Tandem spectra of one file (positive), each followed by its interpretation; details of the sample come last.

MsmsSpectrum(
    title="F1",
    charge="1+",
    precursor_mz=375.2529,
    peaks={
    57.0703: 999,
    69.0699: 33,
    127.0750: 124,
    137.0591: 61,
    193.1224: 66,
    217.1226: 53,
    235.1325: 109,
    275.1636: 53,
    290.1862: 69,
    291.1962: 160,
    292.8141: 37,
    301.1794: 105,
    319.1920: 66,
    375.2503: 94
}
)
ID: Composition C23H35O4+; not identified further. Retention time: 505 s.
Peak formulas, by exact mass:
- 57.0703 C4H9+
- 127.0750 C7H11O2+
- 137.0591 C8H9O2+
- 193.1224 C12H17O2+ (loss of C11H18O2)
- 217.1226 C14H17O2+ (loss of C9H18O2)
- 235.1325 C14H19O3+ (loss of C9H16O)
- 275.1636 C17H23O3+ (loss of C6H12O)
- 291.1962 C18H27O3+ (loss of C5H8O)
- 301.1794 C19H25O3+ (loss of C4H10O)
- 375.2503 C23H35O4+ (precursor)

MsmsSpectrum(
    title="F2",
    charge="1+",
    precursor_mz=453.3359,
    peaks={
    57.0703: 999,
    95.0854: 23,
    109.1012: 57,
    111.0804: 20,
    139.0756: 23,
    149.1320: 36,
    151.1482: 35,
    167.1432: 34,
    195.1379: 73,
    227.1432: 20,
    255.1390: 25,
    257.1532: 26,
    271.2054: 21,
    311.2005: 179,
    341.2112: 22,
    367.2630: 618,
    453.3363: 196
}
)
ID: Composition C30H45O3+; not identified further. Retention time: 508 s.
Peak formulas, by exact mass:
- 57.0703 C4H9+
- 109.1012 C8H13+
- 195.1379 C12H19O2+
- 311.2005 C21H27O2+ (loss of C9H18O)
- 367.2630 C25H35O2+ (loss of C5H10O)
- 453.3363 C30H45O3+ (precursor)

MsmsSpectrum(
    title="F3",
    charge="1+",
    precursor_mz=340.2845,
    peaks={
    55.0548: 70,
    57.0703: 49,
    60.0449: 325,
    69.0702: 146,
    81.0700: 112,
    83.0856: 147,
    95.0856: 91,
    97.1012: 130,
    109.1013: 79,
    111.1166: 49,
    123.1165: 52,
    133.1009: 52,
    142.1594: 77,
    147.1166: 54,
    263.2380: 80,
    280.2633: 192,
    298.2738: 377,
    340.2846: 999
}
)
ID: Composition C20H38NO3+; not identified further. Retention time: 434 s.
Peak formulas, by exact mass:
- 55.0548 C4H7+
- 57.0703 C4H9+
- 60.0449 C2H6NO+
- 69.0702 C5H9+
- 81.0700 C6H9+
- 83.0856 C6H11+
- 95.0856 C7H11+
- 97.1012 C7H13+
- 109.1013 C8H13+
- 111.1166 C8H15+
- 123.1165 C9H15+
- 133.1009 C10H13+
- 142.1594 C9H20N+ (loss of C11H18O3)
- 147.1166 C11H15+ (loss of C9H23NO3)
- 280.2633 C18H34NO+ (loss of C2H4O2)
- 298.2738 C18H36NO2+ (loss of C2H2O)
- 340.2846 C20H38NO3+ (precursor)

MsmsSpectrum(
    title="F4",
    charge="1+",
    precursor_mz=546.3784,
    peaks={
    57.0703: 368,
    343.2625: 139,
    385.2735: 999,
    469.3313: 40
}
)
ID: Likely formula C32H48O6 ([M+NH4]+, ion C32H52NO6+). Likely class: Prenol lipids. Retention time: 495 s.
Peak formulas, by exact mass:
- 57.0703 C4H9+
- 343.2625 C23H35O2+
- 385.2735 C25H37O3+ (loss of C7H15NO3)

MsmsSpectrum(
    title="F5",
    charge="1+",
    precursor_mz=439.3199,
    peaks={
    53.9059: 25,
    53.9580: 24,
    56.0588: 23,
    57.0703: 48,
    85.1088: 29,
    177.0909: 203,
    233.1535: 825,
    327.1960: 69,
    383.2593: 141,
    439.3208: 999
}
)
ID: Likely formula C29H42O3 ([M+H]+, ion C29H43O3+). Retention time: 502 s.
Peak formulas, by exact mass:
- 57.0703 C4H9+
- 177.0909 C11H13O2+
- 233.1535 C15H21O2+
- 327.1960 C21H27O3+ (loss of C8H16)
- 439.3208 C29H43O3+ (precursor)
Candidates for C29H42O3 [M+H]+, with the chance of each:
- bis(3,5-ditert-butyl-4-hydroxyphenyl)methanone, CC(C)(C)c1cc(C(=O)c2cc(C(C)(C)C)c(O)c(C(C)(C)C)c2)cc(C(C)(C)C)c1O: 0.30
- (2,4-ditert-butylphenyl) 3,5-ditert-butyl-4-hydroxybenzoate, CC(C)(C)c1ccc(OC(=O)c2cc(C(C)(C)C)c(O)c(C(C)(C)C)c2)c(C(C)(C)C)c1: 0.22
- bis(2,6-ditert-butyl-4-hydroxyphenyl)methanone, CC(C)(C)c1cc(O)cc(C(C)(C)C)c1C(=O)c1c(C(C)(C)C)cc(O)cc1C(C)(C)C: 0.07
- bis(2,5-ditert-butyl-4-hydroxyphenyl)methanone, CC(C)(C)c1cc(C(=O)c2cc(C(C)(C)C)c(O)cc2C(C)(C)C)c(C(C)(C)C)cc1O: 0.04
- bis(2,3-ditert-butyl-4-hydroxyphenyl)methanone, CC(C)(C)c1c(O)ccc(C(=O)c2ccc(O)c(C(C)(C)C)c2C(C)(C)C)c1C(C)(C)C: 0.04
- none of these: 0.33

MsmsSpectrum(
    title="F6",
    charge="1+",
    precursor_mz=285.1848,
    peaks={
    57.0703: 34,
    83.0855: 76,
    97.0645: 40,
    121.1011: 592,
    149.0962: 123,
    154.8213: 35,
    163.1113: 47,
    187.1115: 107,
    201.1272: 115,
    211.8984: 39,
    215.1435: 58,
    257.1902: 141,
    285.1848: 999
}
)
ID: Composition C19H25O2+; not identified further. Retention time: 426 s.
Peak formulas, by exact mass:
- 57.0703 C4H9+
- 83.0855 C6H11+
- 97.0645 C6H9O+ (loss of C13H16O)
- 121.1011 C9H13+ (loss of C10H12O2)
- 149.0962 C10H13O+ (loss of C9H12O)
- 163.1113 C11H15O+ (loss of C8H10O)
- 187.1115 C13H15O+ (loss of C6H10O)
- 201.1272 C14H17O+ (loss of C5H8O)
- 215.1435 C15H19O+ (loss of C4H6O)
- 257.1902 C18H25O+ (loss of CO)
- 285.1848 C19H25O2+ (precursor)

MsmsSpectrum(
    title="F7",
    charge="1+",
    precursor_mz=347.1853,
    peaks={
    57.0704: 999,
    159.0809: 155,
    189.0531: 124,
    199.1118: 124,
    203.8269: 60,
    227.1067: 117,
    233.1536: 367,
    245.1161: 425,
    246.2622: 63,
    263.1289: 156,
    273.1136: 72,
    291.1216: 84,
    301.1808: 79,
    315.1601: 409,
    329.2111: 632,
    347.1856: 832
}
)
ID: Composition C20H27O5+; not identified further. Retention time: 450 s.
Peak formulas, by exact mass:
- 57.0704 C4H9+
- 159.0809 C11H11O+ (loss of C9H16O4)
- 199.1118 C14H15O+ (loss of C6H12O4)
- 227.1067 C15H15O2+ (loss of C5H12O3)
- 233.1536 C15H21O2+ (loss of C5H6O3)
- 301.1808 C19H25O3+ (loss of CH2O2)
- 347.1856 C20H27O5+ (precursor)

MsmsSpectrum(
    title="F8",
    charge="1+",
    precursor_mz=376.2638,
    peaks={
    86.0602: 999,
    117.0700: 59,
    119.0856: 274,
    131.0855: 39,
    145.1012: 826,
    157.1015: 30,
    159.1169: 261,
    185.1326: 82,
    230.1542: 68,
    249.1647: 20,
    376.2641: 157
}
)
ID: Tentative composition C26H34NO+. Retention time: 442 s.
Peak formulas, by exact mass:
- 86.0602 C4H8NO+
- 117.0700 C9H9+
- 119.0856 C9H11+
- 145.1012 C11H13+
- 159.1169 C12H15+
- 185.1326 C14H17+ (loss of C12H17NO)
- 230.1542 C15H20NO+ (loss of C11H14)
- 376.2641 C26H34NO+ (precursor)

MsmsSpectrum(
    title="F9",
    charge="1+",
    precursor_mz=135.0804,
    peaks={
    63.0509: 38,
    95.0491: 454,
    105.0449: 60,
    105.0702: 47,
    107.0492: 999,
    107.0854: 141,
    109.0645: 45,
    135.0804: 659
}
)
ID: Composition C9H11O+; not identified further. Retention time: 449 s.
Peak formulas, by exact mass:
- 95.0491 C6H7O+ (loss of C3H4)
- 105.0702 C8H9+ (loss of CH2O)
- 107.0492 C7H7O+ (loss of C2H4)
- 107.0854 C8H11+ (loss of CO)
- 109.0645 C7H9O+ (loss of C2H2)
- 135.0804 C9H11O+ (precursor)

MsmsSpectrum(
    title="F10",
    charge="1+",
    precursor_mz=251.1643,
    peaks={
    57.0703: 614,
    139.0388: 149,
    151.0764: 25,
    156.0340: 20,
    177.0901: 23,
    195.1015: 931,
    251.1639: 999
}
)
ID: Likely formula C15H22O3 ([M+H]+, ion C15H23O3+). Likely class: Benzene and substituted derivatives. Retention time: 464 s.
Peak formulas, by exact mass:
- 57.0703 C4H9+ (loss of C11H14O3)
- 139.0388 C7H7O3+ (loss of C8H16)
- 195.1015 C11H15O3+ (loss of C4H8)
- 251.1639 C15H23O3+ (precursor)
Candidates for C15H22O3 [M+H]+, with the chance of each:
- 3,5-Di-Tert-Butyl-4-Hydroxybenzoic Acid, CC(C)(C)c1cc(C(=O)O)cc(C(C)(C)C)c1O: 0.30
- none of these: 0.70

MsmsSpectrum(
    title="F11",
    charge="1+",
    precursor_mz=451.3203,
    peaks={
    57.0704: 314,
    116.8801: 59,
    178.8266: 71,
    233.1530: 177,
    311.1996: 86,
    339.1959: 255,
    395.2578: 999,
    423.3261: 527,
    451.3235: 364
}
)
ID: Composition C30H43O3+; not identified further. Retention time: 460 s.
Peak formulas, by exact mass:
- 57.0704 C4H9+
- 233.1530 C15H21O2+
- 311.1996 C21H27O2+ (loss of C9H16O)
- 339.1959 C22H27O3+ (loss of C8H16)
- 395.2578 C26H35O3+ (loss of C4H8)
- 423.3261 C29H43O2+ (loss of CO)
- 451.3235 C30H43O3+ (precursor)

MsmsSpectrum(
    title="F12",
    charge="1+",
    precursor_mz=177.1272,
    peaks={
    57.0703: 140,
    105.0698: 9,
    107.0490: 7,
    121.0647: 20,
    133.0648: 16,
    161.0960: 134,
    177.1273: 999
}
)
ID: Composition C12H17O+; not identified further. Retention time: 424 s.
Peak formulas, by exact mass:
- 57.0703 C4H9+ (loss of C8H8O)
- 105.0698 C8H9+ (loss of C4H8O)
- 107.0490 C7H7O+ (loss of C5H10)
- 121.0647 C8H9O+ (loss of C4H8)
- 133.0648 C9H9O+ (loss of C3H8)
- 161.0960 C11H13O+ (loss of CH4)
- 177.1273 C12H17O+ (precursor)

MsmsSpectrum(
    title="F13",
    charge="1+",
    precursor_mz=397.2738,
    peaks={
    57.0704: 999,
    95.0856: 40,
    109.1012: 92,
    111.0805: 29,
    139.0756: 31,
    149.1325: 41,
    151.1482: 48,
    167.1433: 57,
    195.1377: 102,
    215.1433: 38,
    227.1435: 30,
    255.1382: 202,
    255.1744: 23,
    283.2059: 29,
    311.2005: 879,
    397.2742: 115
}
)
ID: Composition C26H37O3+; not identified further. Retention time: 456 s.
Peak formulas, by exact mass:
- 57.0704 C4H9+
- 95.0856 C7H11+
- 109.1012 C8H13+
- 149.1325 C11H17+
- 151.1482 C11H19+
- 167.1433 C11H19O+
- 195.1377 C12H19O2+
- 255.1382 C17H19O2+ (loss of C9H18O)
- 311.2005 C21H27O2+ (loss of C5H10O)
- 397.2742 C26H37O3+ (precursor)

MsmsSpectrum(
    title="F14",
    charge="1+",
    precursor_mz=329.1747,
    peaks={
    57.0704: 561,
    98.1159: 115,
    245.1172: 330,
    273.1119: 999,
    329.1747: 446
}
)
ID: Composition C20H25O4+; not identified further. Retention time: 452 s.
Peak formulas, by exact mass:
- 57.0704 C4H9+
- 245.1172 C15H17O3+ (loss of C5H8O)
- 273.1119 C16H17O4+ (loss of C4H8)
- 329.1747 C20H25O4+ (precursor)
Candidates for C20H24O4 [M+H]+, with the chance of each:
- [6-(2-methylbutanoyloxy)naphthalen-2-yl] 2-methylbutanoate, CCC(C)C(=O)Oc1ccc2cc(OC(=O)C(C)CC)ccc2c1: 0.09
- COc1cc(C=Cc2cc(O)c(O)c(C(C)(C)C)c2)cc(OC)c1: 0.05
- none of these: 0.86

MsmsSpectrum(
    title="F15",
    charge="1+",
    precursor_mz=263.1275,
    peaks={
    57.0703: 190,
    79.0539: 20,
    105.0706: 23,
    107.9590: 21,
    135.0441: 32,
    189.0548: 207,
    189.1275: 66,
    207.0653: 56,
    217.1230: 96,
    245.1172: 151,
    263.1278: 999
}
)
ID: Composition C15H19O4+; not identified further. Retention time: 499 s.
Peak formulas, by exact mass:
- 57.0703 C4H9+
- 79.0539 C6H7+ (loss of C9H12O4)
- 105.0706 C8H9+ (loss of C7H10O4)
- 135.0441 C8H7O2+ (loss of C7H12O2)
- 189.0548 C11H9O3+ (loss of C4H10O)
- 189.1275 C13H17O+ (loss of C2H2O3)
- 207.0653 C11H11O4+ (loss of C4H8)
- 217.1230 C14H17O2+ (loss of CH2O2)
- 245.1172 C15H17O3+ (loss of H2O)
- 263.1278 C15H19O4+ (precursor)

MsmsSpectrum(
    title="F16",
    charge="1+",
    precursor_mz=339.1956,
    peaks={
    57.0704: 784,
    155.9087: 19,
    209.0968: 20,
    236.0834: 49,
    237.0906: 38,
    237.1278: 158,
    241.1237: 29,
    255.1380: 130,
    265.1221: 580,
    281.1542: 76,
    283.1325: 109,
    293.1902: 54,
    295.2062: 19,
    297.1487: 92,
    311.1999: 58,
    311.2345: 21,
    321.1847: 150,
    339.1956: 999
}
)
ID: Composition C22H27O3+; not identified further. Retention time: 477 s.
Peak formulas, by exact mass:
- 57.0704 C4H9+
- 237.0906 C16H13O2+ (loss of C6H14O)
- 237.1278 C17H17O+ (loss of C5H10O2)
- 255.1380 C17H19O2+ (loss of C5H8O)
- 265.1221 C18H17O2+ (loss of C4H10O)
- 281.1542 C19H21O2+ (loss of C3H6O)
- 283.1325 C18H19O3+ (loss of C4H8)
- 293.1902 C21H25O+ (loss of CH2O2)
- 297.1487 C19H21O3+ (loss of C3H6)
- 311.1999 C21H27O2+ (loss of CO)
- 321.1847 C22H25O2+ (loss of H2O)
- 339.1956 C22H27O3+ (precursor)

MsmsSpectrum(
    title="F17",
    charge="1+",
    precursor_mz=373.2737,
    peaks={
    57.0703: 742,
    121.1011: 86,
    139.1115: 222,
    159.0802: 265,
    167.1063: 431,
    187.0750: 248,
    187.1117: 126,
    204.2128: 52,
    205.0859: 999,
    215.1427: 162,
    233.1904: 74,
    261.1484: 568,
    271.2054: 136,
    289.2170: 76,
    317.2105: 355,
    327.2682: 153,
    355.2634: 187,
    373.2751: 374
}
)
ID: Composition C24H37O3+; not identified further. Likely class: Benzene and substituted derivatives. Retention time: 457 s.
Peak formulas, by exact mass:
- 57.0703 C4H9+
- 121.1011 C9H13+
- 139.1115 C9H15O+
- 159.0802 C11H11O+
- 167.1063 C10H15O2+
- 187.0750 C12H11O2+ (loss of C12H26O)
- 187.1117 C13H15O+ (loss of C11H22O2)
- 205.0859 C12H13O3+ (loss of C12H24)
- 215.1427 C15H19O+ (loss of C9H18O2)
- 233.1904 C16H25O+ (loss of C8H12O2)
- 261.1484 C16H21O3+ (loss of C8H16)
- 271.2054 C19H27O+ (loss of C5H10O2)
- 289.2170 C19H29O2+ (loss of C5H8O)
- 317.2105 C20H29O3+ (loss of C4H8)
- 327.2682 C23H35O+ (loss of CH2O2)
- 355.2634 C24H35O2+ (loss of H2O)
- 373.2751 C24H37O3+ (precursor)

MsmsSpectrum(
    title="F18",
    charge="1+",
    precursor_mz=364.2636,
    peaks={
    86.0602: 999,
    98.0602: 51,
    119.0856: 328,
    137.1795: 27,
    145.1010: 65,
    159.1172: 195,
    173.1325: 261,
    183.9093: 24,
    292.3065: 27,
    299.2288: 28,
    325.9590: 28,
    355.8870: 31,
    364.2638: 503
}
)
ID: Composition C25H34NO+; not identified further. Retention time: 441 s.
Peak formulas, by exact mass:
- 86.0602 C4H8NO+
- 98.0602 C5H8NO+
- 119.0856 C9H11+
- 145.1010 C11H13+
- 159.1172 C12H15+
- 173.1325 C13H17+ (loss of C12H17NO)
- 364.2638 C25H34NO+ (precursor)

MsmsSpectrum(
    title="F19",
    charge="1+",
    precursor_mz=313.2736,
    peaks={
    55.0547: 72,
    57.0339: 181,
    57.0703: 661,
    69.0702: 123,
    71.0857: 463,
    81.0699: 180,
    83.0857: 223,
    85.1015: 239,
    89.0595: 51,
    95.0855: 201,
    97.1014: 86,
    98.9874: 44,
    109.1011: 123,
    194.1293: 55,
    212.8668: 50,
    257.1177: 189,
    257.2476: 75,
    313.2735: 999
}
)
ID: Composition C19H37O3+; not identified further. Retention time: 467 s.
Peak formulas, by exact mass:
- 55.0547 C4H7+
- 57.0339 C3H5O+
- 57.0703 C4H9+
- 69.0702 C5H9+
- 71.0857 C5H11+
- 81.0699 C6H9+
- 83.0857 C6H11+
- 85.1015 C6H13+
- 95.0855 C7H11+
- 97.1014 C7H13+
- 109.1011 C8H13+
- 257.2476 C16H33O2+ (loss of C3H4O)
- 313.2735 C19H37O3+ (precursor)

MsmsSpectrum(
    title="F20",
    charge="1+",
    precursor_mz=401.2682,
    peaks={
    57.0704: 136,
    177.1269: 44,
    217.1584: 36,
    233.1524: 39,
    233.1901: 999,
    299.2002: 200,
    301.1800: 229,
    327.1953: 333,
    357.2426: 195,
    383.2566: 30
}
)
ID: Likely formula C25H36O4 ([M+H]+, ion C25H37O4+). Retention time: 425 s.
Peak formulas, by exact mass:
- 57.0704 C4H9+
- 177.1269 C12H17O+
- 233.1901 C16H25O+ (loss of C9H12O3)
- 299.2002 C20H27O2+ (loss of C5H10O2)
- 301.1800 C19H25O3+ (loss of C6H12O)
- 327.1953 C21H27O3+ (loss of C4H10O)
- 357.2426 C23H33O3+ (loss of C2H4O)

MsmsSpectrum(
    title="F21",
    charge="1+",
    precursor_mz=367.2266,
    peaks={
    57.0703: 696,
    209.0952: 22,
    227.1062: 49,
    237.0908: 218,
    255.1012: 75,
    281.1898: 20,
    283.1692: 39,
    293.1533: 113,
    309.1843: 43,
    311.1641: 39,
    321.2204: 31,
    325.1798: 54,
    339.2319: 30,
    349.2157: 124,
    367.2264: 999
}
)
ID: Composition C24H31O3+; not identified further. Retention time: 499 s.
Peak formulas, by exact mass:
- 57.0703 C4H9+
- 227.1062 C15H15O2+ (loss of C9H16O)
- 237.0908 C16H13O2+ (loss of C8H18O)
- 255.1012 C16H15O3+ (loss of C8H16)
- 283.1692 C19H23O2+ (loss of C5H8O)
- 293.1533 C20H21O2+ (loss of C4H10O)
- 309.1843 C21H25O2+ (loss of C3H6O)
- 311.1641 C20H23O3+ (loss of C4H8)
- 321.2204 C23H29O+ (loss of CH2O2)
- 325.1798 C21H25O3+ (loss of C3H6)
- 339.2319 C23H31O2+ (loss of CO)
- 349.2157 C24H29O2+ (loss of H2O)
- 367.2264 C24H31O3+ (precursor)

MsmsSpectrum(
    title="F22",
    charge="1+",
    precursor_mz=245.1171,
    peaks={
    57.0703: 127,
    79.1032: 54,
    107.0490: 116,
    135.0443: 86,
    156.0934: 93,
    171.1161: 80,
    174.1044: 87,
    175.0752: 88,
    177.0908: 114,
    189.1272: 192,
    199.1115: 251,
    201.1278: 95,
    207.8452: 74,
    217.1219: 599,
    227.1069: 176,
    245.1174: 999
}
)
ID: Composition C15H17O3+; not identified further. Retention time: 500 s.
Peak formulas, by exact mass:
- 57.0703 C4H9+ (loss of C11H8O3)
- 107.0490 C7H7O+ (loss of C8H10O2)
- 135.0443 C8H7O2+ (loss of C7H10O)
- 156.0934 C12H12+•
- 171.1161 C13H15+ (loss of C2H2O3)
- 174.1044 C12H14O+•
- 175.0752 C11H11O2+ (loss of C4H6O)
- 177.0908 C11H13O2+ (loss of C4H4O)
- 189.1272 C13H17O+ (loss of C2O2)
- 199.1115 C14H15O+ (loss of CH2O2)
- 201.1278 C14H17O+ (loss of CO2)
- 217.1219 C14H17O2+ (loss of CO)
- 227.1069 C15H15O2+ (loss of H2O)
- 245.1174 C15H17O3+ (precursor)

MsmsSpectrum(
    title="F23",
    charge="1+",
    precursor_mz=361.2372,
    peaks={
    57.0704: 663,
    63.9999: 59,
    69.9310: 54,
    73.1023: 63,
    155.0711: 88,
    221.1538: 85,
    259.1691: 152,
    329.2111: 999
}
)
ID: Likely formula C22H32O4 ([M+H]+, ion C22H33O4+). Retention time: 432 s.
Peak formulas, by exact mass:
- 57.0704 C4H9+
- 155.0711 C8H11O3+
- 221.1538 C14H21O2+ (loss of C8H12O2)
- 259.1691 C17H23O2+ (loss of C5H10O2)
- 329.2111 C21H29O3+ (loss of CH4O)

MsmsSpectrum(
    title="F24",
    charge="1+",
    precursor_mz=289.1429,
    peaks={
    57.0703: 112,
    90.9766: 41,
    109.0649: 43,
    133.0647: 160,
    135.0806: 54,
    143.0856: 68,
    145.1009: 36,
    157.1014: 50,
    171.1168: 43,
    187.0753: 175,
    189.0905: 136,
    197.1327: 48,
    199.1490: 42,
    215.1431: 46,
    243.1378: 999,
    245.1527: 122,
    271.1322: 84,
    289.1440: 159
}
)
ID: Composition C17H21O4+; not identified further. Retention time: 501 s.
Peak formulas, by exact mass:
- 57.0703 C4H9+
- 109.0649 C7H9O+ (loss of C10H12O3)
- 133.0647 C9H9O+ (loss of C8H12O3)
- 135.0806 C9H11O+ (loss of C8H10O3)
- 143.0856 C11H11+ (loss of C6H10O4)
- 157.1014 C12H13+ (loss of C5H8O4)
- 171.1168 C13H15+ (loss of C4H6O4)
- 187.0753 C12H11O2+ (loss of C5H10O2)
- 189.0905 C12H13O2+ (loss of C5H8O2)
- 197.1327 C15H17+ (loss of C2H4O4)
- 199.1490 C15H19+ (loss of C2H2O4)
- 215.1431 C15H19O+ (loss of C2H2O3)
- 243.1378 C16H19O2+ (loss of CH2O2)
- 245.1527 C16H21O2+ (loss of CO2)
- 271.1322 C17H19O3+ (loss of H2O)
- 289.1440 C17H21O4+ (precursor)

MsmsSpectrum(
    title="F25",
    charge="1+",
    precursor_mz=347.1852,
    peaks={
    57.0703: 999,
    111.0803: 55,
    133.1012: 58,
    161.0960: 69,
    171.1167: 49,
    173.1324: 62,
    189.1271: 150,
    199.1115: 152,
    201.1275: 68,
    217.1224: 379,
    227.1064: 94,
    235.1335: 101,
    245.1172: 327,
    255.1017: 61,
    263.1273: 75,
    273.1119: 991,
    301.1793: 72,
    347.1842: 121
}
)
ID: Composition C20H27O5+; not identified further. Retention time: 427 s.
Peak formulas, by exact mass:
- 57.0703 C4H9+
- 111.0803 C7H11O+
- 133.1012 C10H13+
- 161.0960 C11H13O+ (loss of C9H14O4)
- 171.1167 C13H15+ (loss of C7H12O5)
- 173.1324 C13H17+ (loss of C7H10O5)
- 189.1271 C13H17O+ (loss of C7H10O4)
- 199.1115 C14H15O+ (loss of C6H12O4)
- 201.1275 C14H17O+ (loss of C6H10O4)
- 217.1224 C14H17O2+ (loss of C6H10O3)
- 227.1064 C15H15O2+ (loss of C5H12O3)
- 235.1335 C14H19O3+ (loss of C6H8O2)
- 245.1172 C15H17O3+ (loss of C5H10O2)
- 263.1273 C15H19O4+ (loss of C5H8O)
- 273.1119 C16H17O4+ (loss of C4H10O)
- 301.1793 C19H25O3+ (loss of CH2O2)
- 347.1842 C20H27O5+ (precursor)

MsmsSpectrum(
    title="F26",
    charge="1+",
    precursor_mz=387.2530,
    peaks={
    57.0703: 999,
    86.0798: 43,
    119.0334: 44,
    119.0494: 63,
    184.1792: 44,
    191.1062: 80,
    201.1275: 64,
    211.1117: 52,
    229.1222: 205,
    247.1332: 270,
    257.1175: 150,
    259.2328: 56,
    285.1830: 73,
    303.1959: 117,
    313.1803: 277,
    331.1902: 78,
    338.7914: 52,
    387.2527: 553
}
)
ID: Composition C24H35O4+; not identified further. Retention time: 485 s.
Peak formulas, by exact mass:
- 57.0703 C4H9+
- 119.0334 C4H7O4+
- 119.0494 C8H7O+
- 191.1062 C12H15O2+ (loss of C12H20O2)
- 201.1275 C14H17O+ (loss of C10H18O3)
- 211.1117 C15H15O+ (loss of C9H20O3)
- 229.1222 C15H17O2+ (loss of C9H18O2)
- 247.1332 C15H19O3+ (loss of C9H16O)
- 257.1175 C16H17O3+ (loss of C8H18O)
- 303.1959 C19H27O3+ (loss of C5H8O)
- 313.1803 C20H25O3+ (loss of C4H10O)
- 331.1902 C20H27O4+ (loss of C4H8)
- 387.2527 C24H35O4+ (precursor)

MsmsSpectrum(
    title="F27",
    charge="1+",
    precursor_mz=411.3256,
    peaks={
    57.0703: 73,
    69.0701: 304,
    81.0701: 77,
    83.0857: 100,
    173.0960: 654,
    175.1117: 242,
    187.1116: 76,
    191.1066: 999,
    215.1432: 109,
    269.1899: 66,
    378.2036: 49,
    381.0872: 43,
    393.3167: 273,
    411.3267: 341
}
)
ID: Composition C28H43O2+; not identified further. Retention time: 503 s.
Peak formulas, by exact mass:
- 57.0703 C4H9+
- 69.0701 C5H9+
- 81.0701 C6H9+
- 83.0857 C6H11+
- 173.0960 C12H13O+
- 175.1117 C12H15O+
- 187.1116 C13H15O+
- 191.1066 C12H15O2+
- 215.1432 C15H19O+ (loss of C13H24O)
- 269.1899 C19H25O+ (loss of C9H18O)
- 411.3267 C28H43O2+ (precursor)

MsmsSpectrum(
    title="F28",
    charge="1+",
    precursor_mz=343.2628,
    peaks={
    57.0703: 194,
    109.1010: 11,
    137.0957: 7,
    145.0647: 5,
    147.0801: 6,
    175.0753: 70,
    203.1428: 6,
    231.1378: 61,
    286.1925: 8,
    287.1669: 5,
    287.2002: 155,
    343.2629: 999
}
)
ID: Composition C23H35O2+; not identified further. Retention time: 494 s.
Peak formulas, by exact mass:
- 57.0703 C4H9+
- 109.1010 C8H13+
- 175.0753 C11H11O2+ (loss of C12H24)
- 231.1378 C15H19O2+ (loss of C8H16)
- 287.2002 C19H27O2+ (loss of C4H8)
- 343.2629 C23H35O2+ (precursor)

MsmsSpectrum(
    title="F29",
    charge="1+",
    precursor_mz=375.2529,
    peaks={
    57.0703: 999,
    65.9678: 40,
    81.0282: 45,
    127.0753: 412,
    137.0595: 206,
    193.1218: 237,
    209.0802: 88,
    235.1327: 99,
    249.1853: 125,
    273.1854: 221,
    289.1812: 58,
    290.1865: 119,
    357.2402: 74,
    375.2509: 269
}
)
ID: Composition C23H35O4+; not identified further. Retention time: 482 s.
Peak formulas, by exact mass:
- 57.0703 C4H9+
- 127.0753 C7H11O2+
- 137.0595 C8H9O2+
- 193.1218 C12H17O2+ (loss of C11H18O2)
- 209.0802 C11H13O4+ (loss of C12H22)
- 235.1327 C14H19O3+ (loss of C9H16O)
- 249.1853 C16H25O2+ (loss of C7H10O2)
- 273.1854 C18H25O2+ (loss of C5H10O2)
- 375.2509 C23H35O4+ (precursor)

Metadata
Source given for the study: environmental samples
Instrument: Q Exactive
This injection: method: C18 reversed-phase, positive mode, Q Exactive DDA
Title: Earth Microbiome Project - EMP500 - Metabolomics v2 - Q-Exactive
